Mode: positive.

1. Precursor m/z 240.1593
s (above 50% of base peak): m/z 222.149 [C13H20NO2+ (H2O lost)]
m (10-50%): m/z 59.050 [C3H7O+] / 69.071 [C5H9+] / 100.113 [C6H14N+] / 105.034 [C7H5O+] / 106.037 / 154.123 [C9H16NO+ (C4H6O2 lost)] / 163.075 [C10H11O2+ (C3H11NO lost)] / 164.079 / 166.086 [C9H12NO2+ (C4H10O lost)] / 194.154 [C12H20NO+ (CH2O2 lost)] / 198.222 / 223.153 / 240.159 [precursor]
w (below 10%): m/z 60.045 [C2H6NO+] / 67.055 [C5H7+] / 81.070 [C6H9+] / 86.061 [C4H8NO+] / 91.889 / 95.086 [C7H11+] / 97.102 [C7H13+] / 111.081 [C7H11O+] / 111.117 [C8H15+] / 137.096 / 159.969 / 166.123 [C10H16NO+ (C3H6O2 lost)] / 177.980 / 195.157
What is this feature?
Composition C13H22NO3+; not identified further. Confidence 0.98. It comes off at 241 s.

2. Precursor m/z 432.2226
s (above 50% of base peak): m/z 235.133 [C14H19O3+]
m (10-50%): m/z 133.101 [C10H13+] / 175.112 [C12H15O+] / 236.136
w (below 10%): m/z 91.889 / 116.111 / 120.049 / 125.096 [C8H13O+] / 155.106 [C9H15O2+] / 176.115 / 219.255 / 295.154 [C16H23O5+] / 327.305
What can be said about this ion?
Ion C20H34NO9+, likely [M+NH4]+ of C20H30O9; structure open. Confidence 0.97. It comes off at 241 s.

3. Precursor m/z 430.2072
s (above 50% of base peak): m/z 149.060 [C9H9O2+]
m (10-50%): m/z 89.060 [C4H9O2+] / 115.039 [C5H7O3+] / 150.063 / 175.112 [C12H15O+] / 193.086 [C11H13O3+] / 235.133 [C14H19O3+]
w (below 10%): m/z 71.050 / 87.045 / 90.977 / 91.887 / 105.034 [C7H5O+] / 108.858 / 113.060 [C6H9O2+] / 117.070 / 119.086 / 131.086 / 133.101 / 157.101 / 158.965 / 159.065 / 194.089 / 203.091 [C9H15O5+] / 247.118 / 295.154 / 356.035 / 374.767 / 402.311
What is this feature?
Ion C20H32NO9+, likely [M+NH4]+ of C20H28O9; structure open. Class: Benzene and substituted derivatives. Confidence 0.98. It comes off at 239 s.
Ranked candidates for C20H28O9 [M+NH4]+: O=C(CCCC(=O)OCCOCCOC(=O)c1ccccc1)OCCOCCO (in silico), p=0.12; not listed, p=0.88

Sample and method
Study organism: Homo sapiens
Mass spectrometer: Q Exactive
Study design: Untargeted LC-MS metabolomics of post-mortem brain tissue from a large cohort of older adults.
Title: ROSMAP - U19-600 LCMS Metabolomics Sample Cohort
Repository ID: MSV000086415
